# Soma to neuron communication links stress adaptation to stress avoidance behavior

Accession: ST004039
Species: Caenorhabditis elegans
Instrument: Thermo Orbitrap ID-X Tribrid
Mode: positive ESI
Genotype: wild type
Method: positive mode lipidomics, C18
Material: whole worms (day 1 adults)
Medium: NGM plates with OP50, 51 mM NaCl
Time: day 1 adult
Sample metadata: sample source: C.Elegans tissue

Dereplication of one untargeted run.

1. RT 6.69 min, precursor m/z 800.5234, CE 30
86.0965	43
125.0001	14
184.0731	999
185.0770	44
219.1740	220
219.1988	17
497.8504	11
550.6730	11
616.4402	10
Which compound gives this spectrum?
Likely formula C46H74NO8P ([M+H]+, ion C46H75NO8P+). Likely class: Glycerophospholipids.
Peaks: 86.0965: C5H12N+ | 184.0731: C5H15NO4P+ | 219.1740: C15H23O+

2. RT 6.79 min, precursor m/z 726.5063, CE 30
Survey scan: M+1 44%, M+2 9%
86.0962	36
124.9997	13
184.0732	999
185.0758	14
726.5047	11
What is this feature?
Likely formula C40H72NO8P ([M+H]+, ion C40H73NO8P+).
Peaks: 184.0732: C5H15NO4P+ | 726.5047: C40H73NO8P+ (precursor)

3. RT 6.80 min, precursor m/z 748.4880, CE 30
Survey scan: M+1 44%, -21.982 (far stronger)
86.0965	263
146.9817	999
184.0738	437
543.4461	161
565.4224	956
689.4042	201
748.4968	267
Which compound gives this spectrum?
Likely formula C40H72NO8P ([M+Na]+, ion C40H72NNaO8P+). Likely class: Glycerophospholipids.
Peaks: 86.0965: C5H12N+ | 146.9817: C2H5NaO4P+

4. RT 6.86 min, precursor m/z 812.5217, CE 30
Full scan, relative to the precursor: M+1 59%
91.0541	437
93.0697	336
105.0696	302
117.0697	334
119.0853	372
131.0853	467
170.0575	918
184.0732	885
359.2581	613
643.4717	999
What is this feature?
Composition C47H75NO8P+; not identified further. Likely class: Glycerophospholipids.
Peaks: 91.0541: C7H7+ | 93.0697: C7H9+ | 105.0696: C8H9+ | 117.0697: C9H9+ | 119.0853: C9H11+ | 131.0853: C10H11+ | 170.0575: C4H13NO4P+ | 184.0732: C5H15NO4P+ | 359.2581: C23H35O3+ | 643.4717: C43H63O4+

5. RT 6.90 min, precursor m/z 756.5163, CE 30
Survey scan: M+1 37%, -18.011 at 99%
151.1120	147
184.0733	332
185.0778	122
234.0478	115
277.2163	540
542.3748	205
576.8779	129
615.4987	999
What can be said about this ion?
Composition C41H75NO9P+; not identified further. Likely class: Glycerophospholipids.
Peaks: 151.1120: C10H15O+ | 184.0733: C5H15NO4P+ | 277.2163: C18H29O2+ | 615.4987: C39H67O5+

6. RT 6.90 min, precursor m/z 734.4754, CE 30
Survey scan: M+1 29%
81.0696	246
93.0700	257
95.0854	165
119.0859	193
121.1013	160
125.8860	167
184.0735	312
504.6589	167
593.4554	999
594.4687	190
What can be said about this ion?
Composition C41H69NO8P+; not identified further. Likely class: Glycerophospholipids.
Peaks: 81.0696: C6H9+ | 93.0700: C7H9+ | 95.0854: C7H11+ | 119.0859: C9H11+ | 121.1013: C9H13+ | 184.0735: C5H15NO4P+ | 593.4554: C39H61O4+

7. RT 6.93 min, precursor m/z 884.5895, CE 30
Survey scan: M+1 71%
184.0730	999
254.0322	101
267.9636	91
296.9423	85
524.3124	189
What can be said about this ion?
Unassigned.

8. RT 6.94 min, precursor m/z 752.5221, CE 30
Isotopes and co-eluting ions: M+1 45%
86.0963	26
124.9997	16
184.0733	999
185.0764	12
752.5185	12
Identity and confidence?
Likely formula C42H74NO8P ([M+H]+, ion C42H75NO8P+). Likely class: Glycerophospholipids.
Peaks: 184.0733: C5H15NO4P+ | 752.5185: C42H75NO8P+ (precursor)

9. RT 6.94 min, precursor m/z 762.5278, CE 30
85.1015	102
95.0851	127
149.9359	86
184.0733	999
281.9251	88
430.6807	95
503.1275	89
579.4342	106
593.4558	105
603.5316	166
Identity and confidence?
Likely formula C40H76NO10P ([M+H]+, ion C40H77NO10P+). Likely class: Glycerophospholipids.
Peaks: 85.1015: C6H13+ | 95.0851: C7H11+ | 184.0733: C5H15NO4P+ | 593.4558: C39H61O4+ | 603.5316: C39H71O4+

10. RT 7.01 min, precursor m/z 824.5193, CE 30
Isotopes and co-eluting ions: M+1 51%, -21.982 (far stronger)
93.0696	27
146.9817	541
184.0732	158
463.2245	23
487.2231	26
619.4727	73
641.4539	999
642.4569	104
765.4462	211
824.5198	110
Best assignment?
Likely formula C46H76NO8P ([M+Na]+, ion C46H76NNaO8P+). Likely class: Glycerophospholipids.
Peaks: 146.9817: C2H5NaO4P+ | 765.4462: C43H67NaO8P+ | 824.5198: C46H76NNaO8P+ (precursor)

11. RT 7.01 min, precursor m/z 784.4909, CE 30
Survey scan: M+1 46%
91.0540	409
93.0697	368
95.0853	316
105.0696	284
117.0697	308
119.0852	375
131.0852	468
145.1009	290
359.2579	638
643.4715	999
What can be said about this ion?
Composition C45H71NO8P+; not identified further. Likely class: Glycerophospholipids.
Peaks: 91.0540: C7H7+ | 93.0697: C7H9+ | 95.0853: C7H11+ | 105.0696: C8H9+ | 117.0697: C9H9+ | 119.0852: C9H11+ | 131.0852: C10H11+ | 145.1009: C11H13+ | 359.2579: C23H35O3+ | 643.4715: C43H63O4+

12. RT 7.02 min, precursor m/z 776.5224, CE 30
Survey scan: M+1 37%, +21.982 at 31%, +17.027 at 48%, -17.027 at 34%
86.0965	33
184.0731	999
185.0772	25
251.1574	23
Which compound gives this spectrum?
Likely formula C44H74NO8P ([M+H]+, ion C44H75NO8P+). Likely class: Glycerophospholipids.
Peaks: 184.0731: C5H15NO4P+

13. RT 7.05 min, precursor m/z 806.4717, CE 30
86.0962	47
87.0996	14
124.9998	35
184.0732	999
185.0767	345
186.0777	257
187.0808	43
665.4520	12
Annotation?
Composition C45H70NNaO8P+; not identified further. Likely class: Glycerophospholipids. This ion alone may not settle the call.
Peaks: 86.0962: C5H12N+

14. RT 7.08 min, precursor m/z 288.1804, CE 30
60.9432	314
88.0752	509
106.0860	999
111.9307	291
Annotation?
Composition C14H26NO5+; not identified further.
Peaks: 88.0752: C4H10NO+ | 106.0860: C4H12NO2+

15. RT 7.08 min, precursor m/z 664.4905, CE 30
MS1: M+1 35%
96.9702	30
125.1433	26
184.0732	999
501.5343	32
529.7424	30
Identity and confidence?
Lipid: PC 27:0 (C35H70NO8P, [M+H]+).
Peaks: 184.0732: C5H15NO4P+

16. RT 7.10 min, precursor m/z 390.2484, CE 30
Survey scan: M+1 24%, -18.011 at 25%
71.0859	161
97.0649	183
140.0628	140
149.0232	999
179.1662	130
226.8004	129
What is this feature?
Not annotated.

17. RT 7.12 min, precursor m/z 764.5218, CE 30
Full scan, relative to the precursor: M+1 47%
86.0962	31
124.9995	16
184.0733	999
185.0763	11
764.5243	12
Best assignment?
Tentative composition C43H75NO8P+.
Peaks: 184.0733: C5H15NO4P+ | 764.5243: C43H75NO8P+ (precursor)

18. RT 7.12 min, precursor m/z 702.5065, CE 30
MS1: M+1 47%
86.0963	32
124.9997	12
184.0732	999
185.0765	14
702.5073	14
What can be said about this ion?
Likely formula C38H72NO8P ([M+H]+, ion C38H73NO8P+). Likely class: Glycerophospholipids.
Peaks: 184.0732: C5H15NO4P+ | 702.5073: C38H73NO8P+ (precursor)

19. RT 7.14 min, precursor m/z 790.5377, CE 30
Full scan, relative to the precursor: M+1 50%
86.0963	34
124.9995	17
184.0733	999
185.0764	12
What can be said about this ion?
Tentative composition C45H77NO8P+.
Peaks: 184.0733: C5H15NO4P+

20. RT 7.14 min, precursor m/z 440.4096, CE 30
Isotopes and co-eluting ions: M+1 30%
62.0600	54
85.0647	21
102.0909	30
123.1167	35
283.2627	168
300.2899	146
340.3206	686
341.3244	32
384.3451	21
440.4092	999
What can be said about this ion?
Likely formula C27H53NO3 ([M+H]+, ion C27H54NO3+). Likely class: Fatty Acyls.
Ranked candidates for C27H53NO3 [M+H]+: CCCCCCCCCCCCCCCC(=O)OCCN1C(C)(C)CC(O)CC1(C)C (in silico), p=0.20 | something else, p=0.80
Peaks: 62.0600: C2H8NO+ | 102.0909: C5H12NO+ | 123.1167: C9H15+ | 283.2627: C18H35O2+ | 300.2899: C18H38NO2+ | 340.3206: C21H42NO2+ | 440.4092: C27H54NO3+ (precursor)

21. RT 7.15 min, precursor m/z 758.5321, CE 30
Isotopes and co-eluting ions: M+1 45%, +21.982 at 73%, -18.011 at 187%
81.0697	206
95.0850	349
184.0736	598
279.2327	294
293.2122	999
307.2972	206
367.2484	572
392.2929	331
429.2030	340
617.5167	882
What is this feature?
Composition C41H77NO9P+; not identified further. Likely class: Glycerophospholipids.
Peaks: 81.0697: C6H9+ | 95.0850: C7H11+ | 184.0736: C5H15NO4P+ | 293.2122: C21H27N+• | 392.2929: C27H38NO+ | 429.2030: C21H34O7P+

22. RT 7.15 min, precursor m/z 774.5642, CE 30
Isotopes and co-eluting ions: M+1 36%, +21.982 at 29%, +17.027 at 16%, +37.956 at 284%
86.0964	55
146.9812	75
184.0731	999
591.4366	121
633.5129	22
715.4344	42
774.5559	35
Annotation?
Likely formula C42H80NO9P ([M+H]+, ion C42H81NO9P+). Likely class: Glycerophospholipids.
Peaks: 86.0964: C5H12N+ | 184.0731: C5H15NO4P+ | 591.4366: C32H64O7P+ | 774.5559: C42H81NO9P+ (precursor)

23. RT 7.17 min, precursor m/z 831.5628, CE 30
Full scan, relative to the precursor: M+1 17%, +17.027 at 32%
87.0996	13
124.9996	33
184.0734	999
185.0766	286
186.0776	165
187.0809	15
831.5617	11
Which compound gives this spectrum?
No annotation.

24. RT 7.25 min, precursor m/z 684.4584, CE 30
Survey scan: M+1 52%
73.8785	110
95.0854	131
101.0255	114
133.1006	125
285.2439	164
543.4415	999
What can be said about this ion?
Lipid: PE 32:4 (C37H66NO8P, [M+H]+). Only the total of carbons and double bonds is known.
Peaks: 95.0854: C7H11+ | 133.1006: C10H13+ | 285.2439: C20H31N+•

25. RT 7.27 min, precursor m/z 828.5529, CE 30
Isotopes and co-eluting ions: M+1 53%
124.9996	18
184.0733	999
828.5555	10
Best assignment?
Likely formula C48H78NO8P ([M+H]+, ion C48H79NO8P+). Likely class: Glycerophospholipids.
Peaks: 184.0733: C5H15NO4P+ | 828.5555: C48H79NO8P+ (precursor)

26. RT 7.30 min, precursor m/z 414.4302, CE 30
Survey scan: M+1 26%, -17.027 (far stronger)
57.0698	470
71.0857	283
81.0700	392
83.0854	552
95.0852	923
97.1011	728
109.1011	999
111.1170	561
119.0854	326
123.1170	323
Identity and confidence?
Composition C26H56NO2+; not identified further.
Peaks: 57.0698: C4H9+ | 71.0857: C5H11+ | 81.0700: C6H9+ | 83.0854: C6H11+ | 95.0852: C7H11+ | 97.1011: C7H13+ | 109.1011: C8H13+ | 111.1170: C8H15+ | 123.1170: C9H15+

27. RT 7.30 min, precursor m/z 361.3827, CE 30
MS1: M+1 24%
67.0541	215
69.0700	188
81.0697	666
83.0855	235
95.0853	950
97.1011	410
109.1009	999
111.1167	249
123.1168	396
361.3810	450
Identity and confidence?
Composition C26H49+; not identified further.
Peaks: 67.0541: C5H7+ | 69.0700: C5H9+ | 81.0697: C6H9+ | 83.0855: C6H11+ | 95.0853: C7H11+ | 97.1011: C7H13+ | 109.1009: C8H13+ | 111.1167: C8H15+ | 123.1168: C9H15+ | 361.3810: C26H49+ (precursor)

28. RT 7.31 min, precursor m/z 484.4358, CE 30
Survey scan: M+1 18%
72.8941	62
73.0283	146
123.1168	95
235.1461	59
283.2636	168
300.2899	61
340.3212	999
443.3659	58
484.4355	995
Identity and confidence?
Composition C29H58NO4+; not identified further. Likely class: Fatty Acyls.
Peaks: 73.0283: C3H5O2+ | 123.1168: C9H15+ | 300.2899: C18H38NO2+ | 340.3212: C21H42NO2+ | 484.4355: C29H58NO4+ (precursor)

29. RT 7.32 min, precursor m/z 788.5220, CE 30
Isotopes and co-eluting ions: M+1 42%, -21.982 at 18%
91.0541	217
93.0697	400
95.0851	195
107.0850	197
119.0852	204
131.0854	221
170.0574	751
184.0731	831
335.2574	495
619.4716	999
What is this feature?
Composition C45H75NO8P+; not identified further. Likely class: Glycerophospholipids.
Peaks: 91.0541: C7H7+ | 93.0697: C7H9+ | 95.0851: C7H11+ | 107.0850: C8H11+ | 119.0852: C9H11+ | 131.0854: C10H11+ | 170.0574: C4H13NO4P+ | 184.0731: C5H15NO4P+ | 335.2574: C21H35O3+ | 619.4716: C41H63O4+

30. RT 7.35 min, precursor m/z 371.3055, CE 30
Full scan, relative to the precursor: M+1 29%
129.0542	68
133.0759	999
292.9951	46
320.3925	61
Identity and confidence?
Composition C24H39N2O+; not identified further.
Peaks: 133.0759: C8H9N2+

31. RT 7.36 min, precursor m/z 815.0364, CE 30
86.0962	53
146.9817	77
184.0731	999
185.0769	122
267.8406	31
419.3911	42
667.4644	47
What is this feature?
Unassigned.

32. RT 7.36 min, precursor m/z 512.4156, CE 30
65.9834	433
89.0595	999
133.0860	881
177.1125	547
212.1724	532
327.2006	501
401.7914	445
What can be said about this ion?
Likely formula C26H54O8 ([M+NH4]+, ion C26H58NO8+). Likely class: Organooxygen compounds.
Ranked candidates for C26H54O8 [M+NH4]+: Dodecylheptaglycol, CCCCCCCCCCCCOCCOCCOCCOCCOCCOCCOCCO, p=0.30 | CCCCCCCCCCC(C)OCCOCCOCCOCCOCCOCCOCCO (in silico), p=0.05 | something else, p=0.65
Peaks: 89.0595: C4H9O2+ | 133.0860: C6H13O3+ | 177.1125: C8H17O4+ | 327.2006: C14H31O8+

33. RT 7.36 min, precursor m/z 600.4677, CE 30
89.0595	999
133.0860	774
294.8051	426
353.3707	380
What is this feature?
Polidocanol, CCCCCCCCCCCCOCCOCCOCCOCCOCCOCCOCCOCCOCCO or a close isomer (C30H62O10, [M+NH4]+). Likely class: Organooxygen compounds.
Ranked candidates for C30H62O10 [M+NH4]+: Polidocanol, CCCCCCCCCCCCOCCOCCOCCOCCOCCOCCOCCOCCOCCO, p=0.49 | CCCCCCOCCOCCOCCOCCOCCOCCOCCOCCOCCOCCCCCC, p=0.12 | CCCCCCCOCCOCCOCCOCCOCCOCCOCCOCCOCCOCCCCC, p=0.10 | something else, p=0.29
Peaks: 89.0595: C4H9O2+ | 133.0860: C6H13O3+

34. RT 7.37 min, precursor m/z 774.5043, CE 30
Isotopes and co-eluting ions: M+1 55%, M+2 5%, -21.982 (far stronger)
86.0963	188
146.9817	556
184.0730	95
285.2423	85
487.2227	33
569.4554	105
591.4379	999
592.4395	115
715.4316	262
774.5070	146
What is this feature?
Likely formula C42H74NO8P ([M+Na]+, ion C42H74NNaO8P+). Likely class: Glycerophospholipids.
Peaks: 86.0963: C5H12N+ | 146.9817: C2H5NaO4P+ | 285.2423: C17H33O3+ | 569.4554: C37H61O4+ | 774.5070: C42H74NNaO8P+ (precursor)

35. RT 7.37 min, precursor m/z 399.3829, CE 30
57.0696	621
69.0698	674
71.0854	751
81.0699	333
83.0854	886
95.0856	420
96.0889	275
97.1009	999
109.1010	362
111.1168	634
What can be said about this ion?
Likely formula C25H50O3 ([M+H]+, ion C25H51O3+).
Peaks: 57.0696: C4H9+ | 69.0698: C5H9+ | 71.0854: C5H11+ | 81.0699: C6H9+ | 83.0854: C6H11+ | 95.0856: C7H11+ | 97.1009: C7H13+ | 109.1010: C8H13+ | 111.1168: C8H15+

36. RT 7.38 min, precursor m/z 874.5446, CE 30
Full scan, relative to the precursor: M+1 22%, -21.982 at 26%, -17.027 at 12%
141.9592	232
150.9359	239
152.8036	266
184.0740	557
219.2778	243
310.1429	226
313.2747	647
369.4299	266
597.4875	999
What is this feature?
Formula only (level 4): ion C45H81NO13P+; adduct uncertain.
Peaks: 310.1429: C19H20NO3+ | 313.2747: C22H35N+• | 597.4875: C39H65O4+

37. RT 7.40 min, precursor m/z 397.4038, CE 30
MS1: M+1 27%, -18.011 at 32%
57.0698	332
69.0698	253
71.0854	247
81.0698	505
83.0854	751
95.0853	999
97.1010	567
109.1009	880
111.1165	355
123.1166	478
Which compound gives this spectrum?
Composition C26H53O2+; not identified further. Likely class: Fatty Acyls.
Peaks: 57.0698: C4H9+ | 69.0698: C5H9+ | 71.0854: C5H11+ | 81.0698: C6H9+ | 83.0854: C6H11+ | 95.0853: C7H11+ | 97.1010: C7H13+ | 109.1009: C8H13+ | 111.1165: C8H15+ | 123.1166: C9H15+

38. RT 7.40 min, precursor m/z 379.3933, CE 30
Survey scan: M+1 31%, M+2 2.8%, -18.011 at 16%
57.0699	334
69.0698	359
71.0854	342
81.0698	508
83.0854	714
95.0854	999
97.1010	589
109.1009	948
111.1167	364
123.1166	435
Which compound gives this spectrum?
Composition C26H51O+; not identified further.
Peaks: 57.0699: C4H9+ | 69.0698: C5H9+ | 71.0854: C5H11+ | 81.0698: C6H9+ | 83.0854: C6H11+ | 95.0854: C7H11+ | 97.1010: C7H13+ | 109.1009: C8H13+ | 111.1167: C8H15+ | 123.1166: C9H15+
